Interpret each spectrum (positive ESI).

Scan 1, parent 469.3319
95.0859 28 C7H11+
135.1168 28 C10H15+
149.1323 97 C11H17+
175.1475 36 C13H19+
185.1328 23 C14H17+
187.1484 43 C14H19+
189.1640 30 C14H21+
191.1794 32 C14H23+
201.1637 25 C15H21+
235.1326 23 C14H19O3+
259.0963 27 C15H15O4+
393.3147 76 C28H41O+ loss of C2H4O3
395.3312 31 C28H43O+ loss of C2H2O3
405.3164 100 C29H41O+ loss of CH2O2 + H2O
423.3304 76
439.3203 60 C29H43O3+ loss of CH2O
451.3242 47
469.3336 68 C30H45O4+ (precursor)
Ion formula C30H45O4+; adduct and structure open. Likely class: Prenol lipids. Observed at 5.6 min.

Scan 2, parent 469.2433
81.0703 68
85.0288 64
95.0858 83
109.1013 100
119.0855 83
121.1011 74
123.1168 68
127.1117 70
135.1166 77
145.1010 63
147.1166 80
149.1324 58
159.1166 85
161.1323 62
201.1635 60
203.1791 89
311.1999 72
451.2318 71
No confident match or formula. Observed at 5.5 min.

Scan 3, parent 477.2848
81.0339 17 C5H5O+
83.0861 14 C6H11+
125.0962 19 C8H13O+
175.1118 11 C12H15O+
189.1118 27 C9H17O4+
193.1222 33 C12H17O2+
227.1267 21
233.1526 18
267.1590 45 C15H23O4+
273.1493 17 C17H21O3+
349.2168 15 C24H29O2+
357.2405 19
367.2263 53 C24H31O3+
385.2363 88 C24H33O4+ loss of C3H8O3
403.2469 31 C24H35O5+ loss of C3H6O2
433.2581 17 C25H37O6+ loss of C2H4O
459.2733 100 C27H39O6+ loss of H2O
477.2852 58 C27H41O7+ (precursor)
Ion formula C27H41O7+; adduct and structure open. Observed at 5.4 min.

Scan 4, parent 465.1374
216.0754 16 C11H13NaO3+•
217.0832 21 C11H14NaO3+
227.0520 4 C8H12NaO6+
271.0419 6 C9H12NaO8+
379.1356 10 C17H24NaO8+ loss of C3H2O3
403.1357 2
421.1460 54 C19H26NaO9+ loss of CO2
465.1360 100 C20H26NaO11+ (precursor)
Likely formula C20H26O11 ([M+Na]+, ion C20H26NaO11+). Observed at 5.5 min.
Ranked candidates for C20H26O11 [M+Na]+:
  0.18 CC=Cc1cc(OC)c(OC2OC(COC(=O)CC(=O)O)C(O)C(O)C2O)c(OC)c1 (in silico)
  0.82 other

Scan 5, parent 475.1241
85.0290 4 C4H5O2+
91.0546 100 C7H7+
165.0903 7 C10H13O2+
191.0336 9 C10H7O4+
203.0338 5 C11H7O4+
233.0443 13 C12H9O5+
239.0674 4
257.0817 6 C15H13O4+
269.0804 5 C16H13O4+
293.0804 40 C18H13O4+
311.0909 26 C18H15O5+
317.0826 8 C20H13O4+
323.0904 7 C19H15O5+
335.0911 64 C20H15O5+
353.1017 22 C20H17O6+
421.0905 6 C23H17O8+ loss of 3 H2O
439.1013 13 C23H19O9+ loss of 2 H2O
457.1136 5 C23H21O10+ loss of H2O
Tentative composition C23H23O11+. Observed at 5.6 min.

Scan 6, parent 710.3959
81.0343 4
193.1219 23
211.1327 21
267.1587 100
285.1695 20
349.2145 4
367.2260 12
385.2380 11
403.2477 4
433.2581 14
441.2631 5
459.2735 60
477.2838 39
Not annotated. Observed at 5.4 min.

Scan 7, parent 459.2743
81.0340 39 C5H5O+
83.0860 18 C6H11+
95.0495 14 C6H7O+
111.0805 11 C7H11O+
119.0853 8 C9H11+
125.0960 7 C8H13O+
147.1162 8 C11H15+
157.1007 12 C12H13+
165.0906 10 C10H13O2+
175.1114 15 C12H15O+
193.1220 60 C12H17O2+
249.1479 7 C15H21O3+
273.1474 10 C17H21O3+
339.2322 6 C23H31O2+
349.2171 14 C24H29O2+
367.2259 37 C24H31O3+ loss of C3H8O3
385.2370 31 C24H33O4+ loss of C3H6O2
459.2734 100 C27H39O6+ (precursor)
Ion formula C27H39O6+; adduct and structure open. Observed at 5.4 min.

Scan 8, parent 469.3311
95.0860 31 C7H11+
107.0859 29 C8H11+
119.0855 32 C9H11+
121.1010 31 C9H13+
133.1009 34 C10H13+
173.1324 35 C13H17+
187.1479 80 C14H19+
189.1636 38 C14H21+
199.1481 40 C15H19+
201.1636 73 C15H21+
205.1586 38 C14H21O+
213.1635 36 C16H21+
219.1738 39 C15H23O+
405.3148 100 C29H41O+ loss of CH2O2 + H2O
407.3303 29 C29H43O+ loss of CH2O3
423.3261 46
451.3215 45 C30H43O3+ loss of H2O
469.3309 65 C30H45O4+ (precursor)
Level 3: related to the [M+H]+ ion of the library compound, C=C(C)C1CCC2(C(=O)O)CCC3(C)C(CCC4C5(C)CCC(=O)C(C)(C)C5C(O)CC43C)C12, with -H2 (-2.0157 Da). So [M+H]+ of C30H44O4. The formula is firmer than the structure. Observed at 6.1 min.

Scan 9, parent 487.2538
81.0703 16 C6H9+
83.0860 14 C6H11+
85.0288 24 C4H5O2+
95.0859 19 C7H11+
105.0185 16 C3H5O4+
107.0857 17 C8H11+
109.1014 21 C8H13+
121.1011 13 C9H13+
123.1169 19 C9H15+
125.1324 20 C9H17+
127.0389 31 C6H7O3+
135.1167 53 C10H15+
147.1166 13 C11H15+
149.1323 23 C11H17+
153.1272 28 C10H17O+
203.1791 28 C15H23+
205.1947 13 C15H25+
221.1897 100 C15H25O+
Ion formula C24H39O10+; adduct and structure open. Observed at 5.5 min.

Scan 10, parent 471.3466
95.0859 16 C7H11+
99.0809 11 C6H11O+
135.1166 17 C10H15+
161.1324 13 C12H17+
173.1315 17
183.1165 12 C14H15+
187.1481 22 C14H19+
189.1639 12 C14H21+
201.1637 17 C15H21+
267.2099 19 C20H27+
271.2056 26 C19H27O+
285.2202 31 C20H29O+
335.2726 11 C25H35+
389.3208 11 C29H41+ loss of CH6O4
407.3303 77 C29H43O+ loss of CH2O2 + H2O
425.3409 100 C29H45O2+ loss of CH2O2
453.3382 61 C30H45O3+ loss of H2O
471.3514 34 C30H47O4+ (precursor)
Ion formula C30H47O4+; adduct and structure open. Observed at 6.1 min.

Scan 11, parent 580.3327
69.0705 20 C5H9+
81.0703 19 C6H9+
95.0858 20 C7H11+
97.0651 100 C6H9O+
115.0755 79 C6H11O2+
133.1011 24 C10H13+
149.1324 23 C11H17+
159.1167 21 C12H15+
217.1584 31 C15H21O+
233.1528 41 C15H21O2+
245.1903 21 C17H25O+
269.1742 87 C15H25O4+
273.1844 95 C18H25O2+
291.1952 28 C18H27O3+
297.1703 25 C16H25O5+
347.2202 19
365.2319 56
383.2428 24 C21H35O6+
Likely formula C27H46O12 ([M+NH4]+, ion C27H50NO12+). Observed at 5.5 min.

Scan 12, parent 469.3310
95.0858 30 C7H11+
107.0857 38 C8H11+
119.0858 41 C9H11+
121.1010 36 C9H13+
133.1010 29 C10H13+
173.1321 38 C13H17+
187.1480 79 C14H19+
189.1633 35 C14H21+
199.1478 46 C15H19+
201.1635 65 C15H21+
205.1584 39 C14H21O+
213.1633 37 C16H21+
219.1737 34 C15H23O+
405.3151 100 C29H41O+ loss of CH2O2 + H2O
423.3259 57 C29H43O2+ loss of CH2O2
433.3107 32 C30H41O2+ loss of 2 H2O
451.3216 48 C30H43O3+ loss of H2O
469.3302 83 C30H45O4+ (precursor)
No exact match. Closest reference: Asiatic Acid, CC1CCC2(C(=O)O)CCC3(C)C(=CCC4C5(C)CC(O)C(O)C(C)(CO)C5CCC43C)C2C1C ([M+H-H2O]+ 471.3469), shifted by -2.0157 (-H2). Ion formula C30H45O4+. The link is tentative. Observed at 6.6 min.

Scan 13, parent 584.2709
167.0701 36 C9H11O3+
173.0956 6 C12H13O+
181.0857 12 C10H13O3+
183.0651 9 C9H11O4+
193.0862 3
195.1013 14 C11H15O3+
201.0908 75 C13H13O2+
219.1012 21 C13H15O3+
223.1329 4 C13H19O3+
233.1168 87 C14H17O3+
251.1273 100 C14H19O4+
387.1787 13 C22H27O6+
405.1899 16 C22H29O7+
Likely formula C28H38O12 ([M+NH4]+, ion C28H42NO12+). Likely class: Lignan glycosides. Observed at 5.6 min.
Ranked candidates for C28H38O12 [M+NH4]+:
  0.14 COc1cc(C2OC(c3cc(OC)c(OC4OC(CO)C(O)C(O)C4O)c(OC)c3)C(C)C2C)cc(OC)c1O (in silico)
  0.86 other

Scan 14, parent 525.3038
77.9925 2
114.1050 2
129.1171 2
140.9696 2
147.8369 2
203.0525 36 C6H12NaO6+
275.1975 12 C16H28NaO2+
277.1764 3 C15H26NaO3+
296.8258 2
345.2392 29 C20H34NaO3+
347.2498 2
463.2312 3
481.2407 4 C23H38NaO9+ loss of C3H8
525.3024 100 C26H46NaO9+ (precursor)
Likely formula C26H46O9 ([M+Na]+, ion C26H46NaO9+). Likely class: Prenol lipids. Observed at 5.6 min.

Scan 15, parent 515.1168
159.0054 3 C7H4NaO3+
171.9854 3
180.8944 3
227.0533 4 C8H12NaO6+
245.0620 5
249.0512 22 C14H10NaO3+
267.0624 21 C14H12NaO4+
271.0419 17 C9H12NaO8+
289.0533 14 C9H14NaO9+
334.9704 4
335.0035 5
363.0698 6
389.0458 6
407.0563 14
427.1332 3
429.1173 5
471.1257 34 C22H24NaO10+ loss of CO2
515.1155 100 C23H24NaO12+ (precursor)
Likely formula C23H24O12 ([M+Na]+, ion C23H24NaO12+). Observed at 5.6 min.
Ranked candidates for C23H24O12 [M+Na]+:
  0.16 O=C(O)CC(=O)OCC1OC(Oc2cccc(O)c2C(=O)OCc2ccccc2)C(O)C(O)C1O (in silico)
  0.84 other

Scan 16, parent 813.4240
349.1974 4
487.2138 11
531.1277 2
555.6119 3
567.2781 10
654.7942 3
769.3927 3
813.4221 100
Unassigned. Observed at 6.0 min.

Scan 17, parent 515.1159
159.0052 5 C7H4NaO3+
321.0588 3
363.0678 26 C15H16NaO9+
407.0577 100 C16H16NaO11+
471.1257 5 C22H24NaO10+ loss of CO2
515.1153 31 C23H24NaO12+ (precursor)
Likely formula C23H24O12 ([M+Na]+, ion C23H24NaO12+). Observed at 6.3 min.

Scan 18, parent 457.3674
85.0289 5 C4H5O2+
95.0859 12 C7H11+
109.1014 7 C8H13+
121.1013 5 C9H13+
149.1322 5 C11H17+
163.1479 17 C12H19+
177.1635 7 C13H21+
189.1635 10 C14H21+
191.1792 19 C14H23+
203.1794 19 C15H23+
205.1949 9 C15H25+
207.1739 6 C14H23O+
217.1947 5 C16H25+
231.2104 9 C17H27+
297.2571 8 C22H33+
393.3515 8 C29H45+ loss of CH2O2 + H2O
411.3614 100 C29H47O+ loss of CH2O2
439.3562 7 C30H47O2+ loss of H2O
Likely formula C30H48O3 ([M+H]+, ion C30H49O3+). Likely class: Prenol lipids. Observed at 6.2 min.
Ranked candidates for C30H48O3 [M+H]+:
  0.30 Oleanolic acid, CC1(C)CCC2(C(=O)O)CCC3(C)C(=CCC4C5(C)CCC(O)C(C)(C)C5CCC43C)C2C1
  0.15 Ursolic acid, CC1CCC2(C(=O)O)CCC3(C)C(=CCC4C5(C)CCC(O)C(C)(C)C5CCC43C)C2C1C
  0.08 CC(C)=C1CCC2(C(=O)O)CCC3(C)C(CCC4C5(C)CCC(O)C(C)(C)C5CCC43C)C12
  0.04 28-oxoallobetulin, CC1(C)CCC23CCC4(C)C(CCC5C6(C)CCC(O)C(C)(C)C6CCC54C)C2C1OC3=O
  0.03 Maprounic acid, CC1(C)CCC2(C(=O)O)CC=C3C(C)(CCC4C3(C)CCC3C(C)(C)C(O)CCC43C)C2C1
  0.40 other

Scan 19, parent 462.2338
83.0496 62 C5H7O+
85.0287 3
137.0961 16 C9H13O+
145.0495 5 C6H9O4+
155.1065 7 C9H15O2+
165.0909 90 C10H13O2+
183.1014 11 C10H15O3+
201.1121 18 C10H17O4+
247.1311 3
265.1430 100 C15H21O4+
283.1532 23 C15H23O5+
Likely formula C21H32O10 ([M+NH4]+, ion C21H36NO10+). Observed at 5.6 min.

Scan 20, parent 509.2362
245.0629 10 C8H14NaO7+
287.0370 18 C9H12NaO9+
289.0525 100 C9H14NaO9+
465.2453 8 C23H38NaO8+ loss of CO2
491.2267 5 C24H36NaO9+ loss of H2O
509.2349 48 C24H38NaO10+ (precursor)
Likely formula C24H38O10 ([M+Na]+, ion C24H38NaO10+). Observed at 5.9 min.

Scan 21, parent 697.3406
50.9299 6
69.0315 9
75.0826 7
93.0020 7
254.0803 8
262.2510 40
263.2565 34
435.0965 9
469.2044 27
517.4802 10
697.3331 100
Unknown. Observed at 5.9 min.

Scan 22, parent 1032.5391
85.0287 13 C4H5O2+
95.0856 8 C7H11+
97.0288 8 C5H5O2+
105.0186 6 C3H5O4+
127.0390 17 C6H7O3+
145.0492 15 C6H9O4+
191.1791 41 C14H23+
201.1635 14 C15H21+
203.1792 11 C15H23+
205.1950 7 C15H25+
217.1950 6 C16H25+
231.0499 7 C9H11O7+
247.1687 11 C16H23O2+
259.1688 8 C17H23O2+
391.3338 17
409.3457 24 C29H45O+
437.3410 100 C30H45O2+
455.3508 48 C30H47O3+
Likely formula C50H78O21 ([M+NH4]+, ion C50H82NO21+). Observed at 5.7 min.

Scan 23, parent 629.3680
95.0859 22 C7H11+
109.1012 21 C8H13+
119.0856 19 C9H11+
147.1164 16 C11H15+
149.1323 42 C11H17+
159.1166 20 C12H15+
161.1325 23 C12H17+
173.1327 17 C13H17+
175.1479 23 C13H19+
187.1480 35 C14H19+
189.1635 74 C14H21+
199.1481 19 C15H19+
201.1635 100 C15H21+
203.1792 28 C15H23+
247.1690 30 C16H23O2+
407.3307 23 C29H43O+
435.3250 47 C30H43O2+
453.3358 18 C30H45O3+
Ion formula C36H53O9+; adduct and structure open. Observed at 6.5 min.

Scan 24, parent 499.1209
163.0386 7 C9H7O3+
185.0422 2
227.0524 7 C8H12NaO6+
251.0674 11 C14H12NaO3+
271.0419 13 C9H12NaO8+
319.0802 2
413.1197 9 C20H22NaO8+ loss of C3H2O3
455.1304 63 C22H24NaO9+ loss of CO2
458.3723 3
499.1204 100 C23H24NaO11+ (precursor)
Likely formula C23H24O11 ([M+Na]+, ion C23H24NaO11+). Observed at 6.1 min.
Ranked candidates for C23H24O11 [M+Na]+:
  0.20 O=C(O)CC(=O)OCC1OC(Oc2ccccc2COC(=O)c2ccccc2)C(O)C(O)C1O (in silico)
  0.80 other

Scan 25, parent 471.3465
135.1168 15 C10H15+
161.1323 18 C12H17+
173.1321 13 C13H17+
179.1423 18 C12H19O+
187.1479 25 C14H19+
189.1632 20 C14H21+
201.1638 20 C15H21+
229.1940 13
253.1946 12 C19H25+
267.2107 14 C20H27+
271.2050 22 C19H27O+
285.2206 34 C20H29O+
353.2823 13
407.3306 84 C29H43O+ loss of CH2O2 + H2O
425.3418 100 C29H45O2+ loss of CH2O2
435.3261 13 C30H43O2+ loss of 2 H2O
453.3366 74 C30H45O3+ loss of H2O
471.3507 38 C30H47O4+ (precursor)
Ion formula C30H47O4+; adduct and structure open. Observed at 6.4 min.

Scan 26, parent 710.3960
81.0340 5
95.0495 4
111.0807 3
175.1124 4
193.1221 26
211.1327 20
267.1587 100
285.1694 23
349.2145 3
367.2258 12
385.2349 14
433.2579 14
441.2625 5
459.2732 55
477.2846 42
No annotation. Observed at 5.4 min.

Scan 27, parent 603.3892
73.0288 25 C3H5O2+
135.1164 16 C10H15+
161.1320 12 C12H17+
175.1487 11 C13H19+
179.1427 12 C12H19O+
183.1170 10 C14H15+
187.1476 12 C14H19+
189.1640 10 C14H21+
201.1634 16 C15H21+
267.2107 30 C20H27+
269.1889 11 C19H25O+
271.2059 22 C19H27O+
285.2203 30 C20H29O+
389.3201 15 C29H41+
407.3302 100 C29H43O+
425.3414 36 C29H45O2+
453.3360 85 C30H45O3+
557.3832 31 C34H53O6+ loss of CH2O2
Likely formula C35H54O8 ([M+H]+, ion C35H55O8+). Observed at 5.7 min.

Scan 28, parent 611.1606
69.0341 5 C4H5O+
85.0289 12 C4H5O2+
97.0289 5 C5H5O2+
99.0444 4
123.0442 39 C7H7O2+
127.0392 10 C6H7O3+
139.0388 100 C7H7O3+
145.0495 6 C6H9O4+
163.0382 3
165.0546 7 C9H9O3+
179.0331 4 C9H7O4+
273.0754 39 C15H13O5+
291.0861 15 C15H15O6+
303.0478 4
335.0378 4
431.0963 4
Ion formula C27H31O16+; adduct and structure open. Likely class: Flavonoids. Observed at 6.1 min.

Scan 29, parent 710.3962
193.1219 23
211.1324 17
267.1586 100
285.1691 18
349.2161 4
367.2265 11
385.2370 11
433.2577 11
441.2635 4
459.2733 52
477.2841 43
Not annotated. Observed at 5.4 min.

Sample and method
Sample origin: Ilex verticillata
Mass spectrometer: Orbitrap Fusion
Study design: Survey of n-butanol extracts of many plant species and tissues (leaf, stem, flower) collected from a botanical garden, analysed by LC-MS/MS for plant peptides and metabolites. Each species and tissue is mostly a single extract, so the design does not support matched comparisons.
Material: leaf
Setting: botanical garden, adult live plants
Title: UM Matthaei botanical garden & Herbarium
Keywords: Plant peptides
